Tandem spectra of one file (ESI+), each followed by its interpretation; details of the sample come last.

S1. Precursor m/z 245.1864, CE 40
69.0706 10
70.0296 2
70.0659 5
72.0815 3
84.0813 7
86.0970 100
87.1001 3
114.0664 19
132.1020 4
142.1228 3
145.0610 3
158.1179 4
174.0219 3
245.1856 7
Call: C12H25N2O3+; most likely C12H24N2O3 as [M+H]+. No structure assigned. (p = 0.94). Observed at 2.4 min.
Peak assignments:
245.1856 precursor
132.1020 C6H14NO2+
86.0970 C5H12N+
84.0813 C5H10N+
70.0659 C4H8N+
69.0706 C5H9+

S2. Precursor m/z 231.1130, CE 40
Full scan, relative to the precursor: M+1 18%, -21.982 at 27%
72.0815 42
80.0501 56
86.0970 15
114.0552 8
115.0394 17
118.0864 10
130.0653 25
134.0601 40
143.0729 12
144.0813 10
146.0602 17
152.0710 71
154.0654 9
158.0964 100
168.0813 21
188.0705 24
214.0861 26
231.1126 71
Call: The ion is C13H15N2O2+. (p = 0.99). Observed at 2.6 min.
Peak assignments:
231.1126 precursor
214.0861 C13H12NO2+
188.0705 C11H10NO2+
168.0813 C12H10N+
158.0964 C11H12N+
154.0654 C11H8N+
152.0710 C8H10NO2+
146.0602 C9H8NO+
144.0813 C10H10N+
143.0729 C10H9N+•
134.0601 C8H8NO+
130.0653 C9H8N+
114.0552 C5H8NO2+
80.0501 C5H6N+
72.0815 C4H10N+

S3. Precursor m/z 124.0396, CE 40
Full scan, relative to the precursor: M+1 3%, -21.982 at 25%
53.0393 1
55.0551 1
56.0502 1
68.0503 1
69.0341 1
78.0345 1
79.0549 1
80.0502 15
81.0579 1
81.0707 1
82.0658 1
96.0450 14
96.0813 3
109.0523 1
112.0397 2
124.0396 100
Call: C6H5NO2, [M+H]+: nicotinic acid or an isomer (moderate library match). O=C(O)c1cccnc1 Alternative with the same formula: Isonicotinic acid (O=C(O)c1ccncc1). Observed at 2.5 min.
Peak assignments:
124.0396 precursor
96.0450 C5H6NO+
80.0502 C5H6N+
78.0345 C5H4N+
68.0503 C4H6N+
53.0393 C4H5+

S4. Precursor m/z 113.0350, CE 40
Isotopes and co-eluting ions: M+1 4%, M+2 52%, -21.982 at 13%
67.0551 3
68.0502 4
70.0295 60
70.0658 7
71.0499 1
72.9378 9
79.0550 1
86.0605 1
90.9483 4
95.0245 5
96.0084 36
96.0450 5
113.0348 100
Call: Neutral formula C4H4N2O2 ([M+H]+); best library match Uracil, SMILES O=c1cc[nH]c(=O)[nH]1. Observed at 2.3 min.
Peak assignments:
113.0348 precursor
96.0084 C4H2NO2+
95.0245 C4H3N2O+
70.0295 C3H4NO+

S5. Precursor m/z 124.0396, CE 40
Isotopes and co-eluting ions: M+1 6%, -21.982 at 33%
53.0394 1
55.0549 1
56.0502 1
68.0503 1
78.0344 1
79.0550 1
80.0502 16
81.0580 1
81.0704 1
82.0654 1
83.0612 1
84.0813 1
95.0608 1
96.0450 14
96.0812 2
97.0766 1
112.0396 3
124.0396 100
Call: Tentative: nicotinic acid (C6H5NO2, [M+H]+), O=C(O)c1cccnc1, or a close isomer. Alternative with the same formula: Isonicotinic acid (O=C(O)c1ccncc1). Observed at 2.3 min.
Peak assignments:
124.0396 precursor
96.0450 C5H6NO+
80.0502 C5H6N+
78.0344 C5H4N+
68.0503 C4H6N+
53.0394 C4H5+

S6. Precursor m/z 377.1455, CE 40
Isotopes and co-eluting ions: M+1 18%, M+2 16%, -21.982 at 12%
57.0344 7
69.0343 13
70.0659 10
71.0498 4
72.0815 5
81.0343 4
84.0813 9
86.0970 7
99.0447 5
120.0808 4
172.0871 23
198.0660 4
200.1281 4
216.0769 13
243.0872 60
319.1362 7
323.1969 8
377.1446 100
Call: Level 3: C17H20N4O6 | [M+H]+ | Riboflavin or isomer | Cc1cc2nc3c(=O)[nH]c(=O)nc-3n(CC(O)C(O)C(O)CO)c2cc1C. Observed at 2.5 min.
Peak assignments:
377.1446 precursor
243.0872 C11H15O6+
216.0769 C11H10N3O2+
198.0660 C11H8N3O+
172.0871 C10H10N3+
99.0447 C5H7O2+
81.0343 C5H5O+
71.0498 C4H7O+
69.0343 C4H5O+
57.0344 C3H5O+

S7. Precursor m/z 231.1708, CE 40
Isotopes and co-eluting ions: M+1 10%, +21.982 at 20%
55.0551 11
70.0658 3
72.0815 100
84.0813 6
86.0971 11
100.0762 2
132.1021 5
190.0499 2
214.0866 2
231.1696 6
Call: C11H23N2O3+; most likely C11H22N2O3 as [M+H]+. No structure assigned. (p = 0.98). Observed at 2.4 min.
Peak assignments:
231.1696 precursor
132.1021 C6H14NO2+
86.0971 C5H12N+
84.0813 C5H10N+
72.0815 C4H10N+
55.0551 C4H7+
Candidates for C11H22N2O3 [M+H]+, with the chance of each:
Valylleucine, CC(C)CC(NC(=O)C(N)C(C)C)C(=O)O (0.15)
ValylIsoleucine, CCC(C)C(NC(=O)C(N)C(C)C)C(=O)O (0.09)
something else (0.76)

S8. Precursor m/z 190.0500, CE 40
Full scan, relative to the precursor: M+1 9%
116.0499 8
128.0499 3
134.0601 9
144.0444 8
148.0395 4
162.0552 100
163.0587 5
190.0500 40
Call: The ion is C10H8NO3+. (p = 1.00). Observed at 2.6 min.
Peak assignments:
190.0500 precursor
162.0552 C9H8NO2+
144.0444 C9H6NO+
134.0601 C8H8NO+
116.0499 C8H6N+

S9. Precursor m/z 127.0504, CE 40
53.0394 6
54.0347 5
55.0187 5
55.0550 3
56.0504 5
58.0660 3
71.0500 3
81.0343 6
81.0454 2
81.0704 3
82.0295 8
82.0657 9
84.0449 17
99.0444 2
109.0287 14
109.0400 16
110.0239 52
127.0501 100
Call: Formula C5H6N2O2, ion [M+H]+. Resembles Thymine (Cc1cnc(O)nc1O) but not peak for peak; possibly an isomer. Observed at 2.4 min.
Peak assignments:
127.0501 precursor
110.0239 C5H4NO2+
109.0400 C5H5N2O+
84.0449 C4H6NO+
82.0295 C4H4NO+
81.0454 C4H5N2+
56.0504 C3H6N+
54.0347 C3H4N+

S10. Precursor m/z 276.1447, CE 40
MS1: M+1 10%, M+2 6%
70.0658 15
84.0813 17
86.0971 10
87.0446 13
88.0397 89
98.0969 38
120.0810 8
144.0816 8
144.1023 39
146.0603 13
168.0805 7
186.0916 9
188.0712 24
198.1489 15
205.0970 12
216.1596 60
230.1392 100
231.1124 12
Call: C12H22NO6+; most likely C12H21NO6 as [M+H]+. No structure assigned. Likely class: Carboxylic acids and derivatives. (p = 0.94). Observed at 2.5 min.
Peak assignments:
230.1392 C11H20NO4+
198.1489 C11H20NO2+
188.0712 C11H10NO2+
186.0916 C12H12NO+
146.0603 C9H8NO+
144.1023 C7H14NO2+
144.0816 C10H10N+
120.0810 C8H10N+
98.0969 C6H12N+
88.0397 C3H6NO2+
87.0446 C4H7O2+
86.0971 C5H12N+
84.0813 C5H10N+
70.0658 C4H8N+

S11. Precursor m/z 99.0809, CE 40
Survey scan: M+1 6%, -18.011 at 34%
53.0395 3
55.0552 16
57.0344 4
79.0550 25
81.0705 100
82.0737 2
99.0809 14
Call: C6H11O+; most likely C6H10O as [M+H]+. No structure assigned. (p = 0.79). Observed at 2.5 min.
Peak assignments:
99.0809 precursor
81.0705 C6H9+
55.0552 C4H7+
Candidates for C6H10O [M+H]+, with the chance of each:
Cyclohexanone, O=C1CCCCC1 (0.18)
3-methylcyclopentanone, CC1CCC(=O)C1 (0.08)
4-hexen-3-one, CC=CC(=O)CC (0.07)
something else (0.67)

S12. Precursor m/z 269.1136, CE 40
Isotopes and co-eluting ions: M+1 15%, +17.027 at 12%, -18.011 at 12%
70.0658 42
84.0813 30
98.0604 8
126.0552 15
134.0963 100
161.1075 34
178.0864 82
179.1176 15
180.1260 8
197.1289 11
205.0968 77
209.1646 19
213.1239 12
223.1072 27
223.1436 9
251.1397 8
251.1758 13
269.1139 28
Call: C12H17N2O5+; most likely C12H16N2O5 as [M+H]+. No structure assigned. (p = 0.92). Observed at 2.5 min.
Peak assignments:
269.1139 precursor
213.1239 C10H17N2O3+
197.1289 C10H17N2O2+
179.1176 C10H15N2O+
178.0864 C10H12NO2+
161.1075 C10H13N2+
134.0963 C9H12N+
126.0552 C6H8NO2+
98.0604 C5H8NO+
84.0813 C5H10N+
70.0658 C4H8N+
Candidates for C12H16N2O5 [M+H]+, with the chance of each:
NC(CCCCn1c(C=O)ccc1C(=O)O)C(=O)O (in silico) (0.18)
something else (0.82)

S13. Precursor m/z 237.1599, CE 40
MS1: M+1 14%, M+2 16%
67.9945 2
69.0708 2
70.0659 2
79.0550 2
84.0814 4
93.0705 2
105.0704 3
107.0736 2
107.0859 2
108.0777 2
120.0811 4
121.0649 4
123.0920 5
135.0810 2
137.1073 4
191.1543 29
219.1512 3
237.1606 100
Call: The ion is C13H21N2O2+. (p = 0.96). Observed at 2.6 min.
Peak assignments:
237.1606 precursor
191.1543 C12H19N2+
137.1073 C8H13N2+
135.0810 C9H11O+
123.0920 C7H11N2+
121.0649 C8H9O+
120.0811 C8H10N+
107.0859 C8H11+
105.0704 C8H9+
93.0705 C7H9+
84.0814 C5H10N+
79.0550 C6H7+
70.0659 C4H8N+
69.0708 C5H9+

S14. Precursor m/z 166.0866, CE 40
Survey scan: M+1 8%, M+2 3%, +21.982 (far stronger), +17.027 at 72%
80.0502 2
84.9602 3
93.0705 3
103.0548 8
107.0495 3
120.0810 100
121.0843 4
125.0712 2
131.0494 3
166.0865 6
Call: C9H11NO2, seen as [M+H]+. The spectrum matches Phenylalanine, C(c1ccccc1)C(N)C(=O)O (MSI level 2). Stereochemistry is not determined. Observed at 2.3 min.
Peak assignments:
166.0865 precursor
131.0494 C9H7O+
120.0810 C8H10N+
107.0495 C7H7O+
103.0548 C8H7+
93.0705 C7H9+

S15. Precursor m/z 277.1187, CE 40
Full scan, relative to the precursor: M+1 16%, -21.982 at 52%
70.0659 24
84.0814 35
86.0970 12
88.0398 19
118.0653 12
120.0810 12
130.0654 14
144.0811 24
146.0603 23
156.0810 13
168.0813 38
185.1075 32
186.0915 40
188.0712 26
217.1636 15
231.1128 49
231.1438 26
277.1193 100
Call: C14H17N2O4+; most likely C14H16N2O4 as [M+H]+. No structure assigned. (p = 0.88). Observed at 2.5 min.
Peak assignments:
277.1193 precursor
231.1128 C13H15N2O2+
188.0712 C11H10NO2+
186.0915 C12H12NO+
185.1075 C12H13N2+
168.0813 C12H10N+
156.0810 C11H10N+
146.0603 C9H8NO+
144.0811 C10H10N+
130.0654 C9H8N+
120.0810 C8H10N+
118.0653 C8H8N+
88.0398 C3H6NO2+
86.0970 C5H12N+
84.0814 C5H10N+
70.0659 C4H8N+

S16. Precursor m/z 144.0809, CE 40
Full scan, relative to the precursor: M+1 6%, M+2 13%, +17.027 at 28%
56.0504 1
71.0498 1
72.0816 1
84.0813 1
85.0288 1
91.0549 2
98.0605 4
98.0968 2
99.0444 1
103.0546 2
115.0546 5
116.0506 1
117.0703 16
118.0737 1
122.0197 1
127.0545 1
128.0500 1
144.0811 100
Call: The ion is C10H10N+. (p = 0.99). Observed at 2.4 min.
Peak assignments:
144.0811 precursor
128.0500 C9H6N+
127.0545 C10H7+
117.0703 C9H9+
115.0546 C9H7+
103.0546 C8H7+
91.0549 C7H7+
56.0504 C3H6N+

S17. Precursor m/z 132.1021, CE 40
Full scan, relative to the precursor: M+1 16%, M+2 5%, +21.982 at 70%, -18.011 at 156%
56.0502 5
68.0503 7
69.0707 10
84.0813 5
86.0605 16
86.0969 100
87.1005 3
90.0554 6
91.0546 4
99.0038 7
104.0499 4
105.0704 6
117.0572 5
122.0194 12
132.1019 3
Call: C6H14NO2+; most likely C6H13NO2 as [M+H]+. No structure assigned. Likely class: Carboxylic acids and derivatives. (p = 0.94). Observed at 2.5 min.
Peak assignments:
132.1019 precursor
90.0554 C3H8NO2+
86.0969 C5H12N+
86.0605 C4H8NO+
84.0813 C5H10N+
69.0707 C5H9+
68.0503 C4H6N+
56.0502 C3H6N+
Candidates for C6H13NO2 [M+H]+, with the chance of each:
Leucine, CC(C)CC(N)C(=O)O (0.29)
Isoleucine, CCC(C)C(N)C(=O)O (0.13)
Norleucine, CCCCC(N)C(=O)O (0.03)
something else (0.55)

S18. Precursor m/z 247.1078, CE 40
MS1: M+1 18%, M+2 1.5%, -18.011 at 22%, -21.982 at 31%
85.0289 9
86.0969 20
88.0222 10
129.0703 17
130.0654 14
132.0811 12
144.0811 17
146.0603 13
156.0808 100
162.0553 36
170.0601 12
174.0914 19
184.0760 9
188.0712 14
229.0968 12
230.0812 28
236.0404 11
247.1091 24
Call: C13H15N2O3+; most likely C13H14N2O3 as [M+H]+. No structure assigned. (p = 0.91). Observed at 2.6 min.
Peak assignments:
247.1091 precursor
230.0812 C13H12NO3+
188.0712 C11H10NO2+
184.0760 C12H10NO+
174.0914 C11H12NO+
170.0601 C11H8NO+
162.0553 C9H8NO2+
156.0808 C11H10N+
146.0603 C9H8NO+
144.0811 C10H10N+
132.0811 C9H10N+
130.0654 C9H8N+
129.0703 C10H9+
85.0289 C4H5O2+
Candidates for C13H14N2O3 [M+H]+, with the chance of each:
O=C(O)C1Cc2c([nH]c3ccccc23)C(CO)N1 (0.43)
2-amino-5-(1H-indol-3-yl)-4-oxopentanoic acid, NC(CC(=O)Cc1c[nH]c2ccccc12)C(=O)O (0.04)
something else (0.53)

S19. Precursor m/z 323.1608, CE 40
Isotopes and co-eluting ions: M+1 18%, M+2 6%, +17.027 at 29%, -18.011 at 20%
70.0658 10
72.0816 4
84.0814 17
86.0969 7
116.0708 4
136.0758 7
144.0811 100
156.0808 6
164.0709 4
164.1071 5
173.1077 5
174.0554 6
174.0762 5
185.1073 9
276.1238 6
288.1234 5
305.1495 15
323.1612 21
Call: C16H23N2O5+; most likely C16H22N2O5 as [M+H]+. No structure assigned. (p = 0.89). Observed at 2.4 min.
Peak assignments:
323.1612 precursor
305.1495 C16H21N2O4+
288.1234 C16H18NO4+
276.1238 C15H18NO4+
185.1073 C12H13N2+
174.0762 C7H12NO4+
174.0554 C10H8NO2+
173.1077 C11H13N2+
164.1071 C10H14NO+
164.0709 C9H10NO2+
156.0808 C11H10N+
144.0811 C10H10N+
136.0758 C8H10NO+
86.0969 C5H12N+
84.0814 C5H10N+
70.0658 C4H8N+
Candidates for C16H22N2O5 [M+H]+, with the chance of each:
OCC1OC(O)C(NCCc2c[nH]c3ccccc23)C(O)C1O (in silico) (0.07)
NCCc1cn(C2OC(CO)C(O)C(O)C2O)c2ccccc12 (0.06)
OCC1OC(NCCc2c[nH]c3ccccc23)C(O)C(O)C1O (in silico) (0.03)
something else (0.84)

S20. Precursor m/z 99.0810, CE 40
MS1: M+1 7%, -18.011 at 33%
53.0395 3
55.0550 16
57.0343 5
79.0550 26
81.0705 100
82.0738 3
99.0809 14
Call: C6H11O+; most likely C6H10O as [M+H]+. No structure assigned. (p = 0.79). Observed at 2.4 min.
Peak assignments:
99.0809 precursor
81.0705 C6H9+
57.0343 C3H5O+
55.0550 C4H7+
Candidates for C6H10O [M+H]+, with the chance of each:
Cyclohexanone, O=C1CCCCC1 (0.18)
3-methylcyclopentanone, CC1CCC(=O)C1 (0.08)
4-hexen-3-one, CC=CC(=O)CC (0.07)
something else (0.67)

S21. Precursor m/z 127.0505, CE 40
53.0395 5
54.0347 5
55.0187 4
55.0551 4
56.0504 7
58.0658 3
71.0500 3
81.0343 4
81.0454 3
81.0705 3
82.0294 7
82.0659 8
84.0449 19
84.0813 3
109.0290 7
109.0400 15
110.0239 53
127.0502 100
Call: Formula C5H6N2O2, ion [M+H]+. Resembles Thymine (Cc1cnc(O)nc1O) but not peak for peak; possibly an isomer. Observed at 2.3 min.
Peak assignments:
127.0502 precursor
110.0239 C5H4NO2+
109.0400 C5H5N2O+
84.0449 C4H6NO+
82.0294 C4H4NO+
81.0454 C4H5N2+
56.0504 C3H6N+
54.0347 C3H4N+

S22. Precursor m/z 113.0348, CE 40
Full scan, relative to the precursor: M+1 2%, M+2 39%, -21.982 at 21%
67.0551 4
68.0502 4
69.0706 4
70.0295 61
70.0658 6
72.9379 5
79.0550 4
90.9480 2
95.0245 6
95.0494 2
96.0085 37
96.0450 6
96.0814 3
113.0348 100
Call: C4H4N2O2, seen as [M+H]+. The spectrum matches Uracil, O=c1cc[nH]c(=O)[nH]1 (MSI level 2). Observed at 2.6 min.
Peak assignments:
113.0348 precursor
96.0085 C4H2NO2+
95.0245 C4H3N2O+
70.0295 C3H4NO+

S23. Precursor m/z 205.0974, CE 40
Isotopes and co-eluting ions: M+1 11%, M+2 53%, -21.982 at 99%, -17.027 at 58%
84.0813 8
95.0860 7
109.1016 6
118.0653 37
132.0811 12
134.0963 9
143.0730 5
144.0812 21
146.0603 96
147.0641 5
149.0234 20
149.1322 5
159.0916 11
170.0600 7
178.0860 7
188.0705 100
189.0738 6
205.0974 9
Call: [M+H]+ of C11H12N2O2. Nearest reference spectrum Tryptophan, NC(Cc1c[nH]c2ccccc12)C(=O)O; the fit is partial, so an isomer is as likely. Observed at 2.4 min.
Peak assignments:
205.0974 precursor
188.0705 C11H10NO2+
170.0600 C11H8NO+
159.0916 C10H11N2+
146.0603 C9H8NO+
144.0812 C10H10N+
132.0811 C9H10N+
118.0653 C8H8N+

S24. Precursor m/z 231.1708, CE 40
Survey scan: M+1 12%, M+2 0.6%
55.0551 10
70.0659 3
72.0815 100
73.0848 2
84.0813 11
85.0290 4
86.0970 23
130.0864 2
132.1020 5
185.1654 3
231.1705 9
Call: [M+H]+ of ValylIsoleucine (C11H22N2O3); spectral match. O=C(O)C(NC(=O)C(N)C(C)C)C(C)CC Regioisomers cannot be ruled out by MS2. Observed at 2.3 min.
Peak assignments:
231.1705 precursor
185.1654 C10H21N2O+
132.1020 C6H14NO2+
86.0970 C5H12N+
84.0813 C5H10N+
72.0815 C4H10N+
70.0659 C4H8N+
55.0551 C4H7+

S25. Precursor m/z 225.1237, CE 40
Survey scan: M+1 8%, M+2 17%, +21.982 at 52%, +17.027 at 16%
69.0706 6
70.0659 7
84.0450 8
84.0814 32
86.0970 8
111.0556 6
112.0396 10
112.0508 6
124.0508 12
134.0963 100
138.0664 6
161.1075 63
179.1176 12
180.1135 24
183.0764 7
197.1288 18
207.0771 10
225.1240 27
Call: The ion is C11H17N2O3+. (p = 0.97). Observed at 2.4 min.
Peak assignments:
225.1240 precursor
197.1288 C10H17N2O2+
183.0764 C8H11N2O3+
179.1176 C10H15N2O+
161.1075 C10H13N2+
134.0963 C9H12N+
112.0396 C5H6NO2+
111.0556 C5H7N2O+
86.0970 C5H12N+
84.0814 C5H10N+
84.0450 C4H6NO+
70.0659 C4H8N+
69.0706 C5H9+

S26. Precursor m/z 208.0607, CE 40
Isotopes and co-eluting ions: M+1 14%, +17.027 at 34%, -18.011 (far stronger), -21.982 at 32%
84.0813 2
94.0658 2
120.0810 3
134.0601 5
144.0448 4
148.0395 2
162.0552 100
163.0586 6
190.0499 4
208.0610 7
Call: C10H10NO4+; most likely C10H9NO4 as [M+H]+. No structure assigned. (p = 0.89). Observed at 2.4 min.
Peak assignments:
208.0610 precursor
190.0499 C10H8NO3+
162.0552 C9H8NO2+
134.0601 C8H8NO+

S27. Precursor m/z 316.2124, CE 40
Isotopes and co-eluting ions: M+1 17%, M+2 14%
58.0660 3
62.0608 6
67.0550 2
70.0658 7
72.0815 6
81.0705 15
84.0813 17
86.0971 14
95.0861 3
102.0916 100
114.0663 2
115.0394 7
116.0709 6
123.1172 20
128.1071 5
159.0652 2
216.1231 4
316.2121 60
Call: C16H30NO5+; most likely C16H29NO5 as [M+H]+. No structure assigned. (p = 0.95). Observed at 2.4 min.
Peak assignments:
316.2121 precursor
216.1231 C10H18NO4+
128.1071 C7H14NO+
123.1172 C9H15+
116.0709 C5H10NO2+
115.0394 C5H7O3+
102.0916 C5H12NO+
86.0971 C5H12N+
84.0813 C5H10N+
81.0705 C6H9+
72.0815 C4H10N+
70.0658 C4H8N+
62.0608 C2H8NO+
Candidates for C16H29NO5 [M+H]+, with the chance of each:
COC(=O)CCC(=O)OCCN1C(C)(C)CC(O)CC1(C)C (0.10)
CC1(C)CC(OC(=O)CCCC(=O)O)CC(C)(C)N1CCO (in silico) (0.04)
COC(=O)CCC(=O)OC1CC(C)(C)N(CCO)C(C)(C)C1 (in silico) (0.04)
something else (0.82)

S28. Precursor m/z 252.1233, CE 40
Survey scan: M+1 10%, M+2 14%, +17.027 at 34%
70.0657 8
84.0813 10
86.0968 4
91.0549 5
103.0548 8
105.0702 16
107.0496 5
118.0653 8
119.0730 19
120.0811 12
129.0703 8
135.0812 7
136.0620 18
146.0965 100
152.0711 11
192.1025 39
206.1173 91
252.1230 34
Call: C13H18NO4+; most likely C13H17NO4 as [M+H]+. No structure assigned. (p = 0.95). Observed at 2.5 min.
Peak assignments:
252.1230 precursor
192.1025 C11H14NO2+
152.0711 C8H10NO2+
146.0965 C10H12N+
136.0620 C4H10NO4+
135.0812 C9H11O+
129.0703 C10H9+
120.0811 C8H10N+
119.0730 C8H9N+•
118.0653 C8H8N+
107.0496 C7H7O+
105.0702 C8H9+
103.0548 C8H7+
91.0549 C7H7+
86.0968 C5H12N+
84.0813 C5H10N+
70.0657 C4H8N+
Candidates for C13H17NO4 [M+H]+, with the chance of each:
COC(=O)C(C)NC(Cc1ccccc1)C(=O)O (in silico) (0.10)
1-methyl hydrogen 3-phenyl-2(s),2'(s)-iminodipropionate, COC(=O)C(Cc1ccccc1)NC(C)C(=O)O (0.08)
CC(CC(=O)O)NC(Cc1ccccc1)C(=O)O (in silico) (0.04)
something else (0.78)

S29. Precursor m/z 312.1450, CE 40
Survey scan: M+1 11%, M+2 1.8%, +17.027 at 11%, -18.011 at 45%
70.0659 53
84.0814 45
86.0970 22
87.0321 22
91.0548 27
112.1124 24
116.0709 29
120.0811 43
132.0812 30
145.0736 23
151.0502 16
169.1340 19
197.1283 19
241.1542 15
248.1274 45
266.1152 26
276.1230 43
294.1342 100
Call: The ion is C15H22NO6+. Another ion of the same compound would help confirm this. (p = 0.93). Observed at 2.3 min.
Peak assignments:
294.1342 C15H20NO5+
276.1230 C15H18NO4+
266.1152 C14H18O5+•
132.0812 C9H10N+
120.0811 C8H10N+
116.0709 C5H10NO2+
112.1124 C7H14N+
91.0548 C7H7+
86.0970 C5H12N+
84.0814 C5H10N+
70.0659 C4H8N+

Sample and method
Sample origin: Mus musculus
MS platform: ABI Sciex 5600 TripleTOF
This injection: treatment: ovariectomy plus saline injection; material: Feces; sample source: feces
Title: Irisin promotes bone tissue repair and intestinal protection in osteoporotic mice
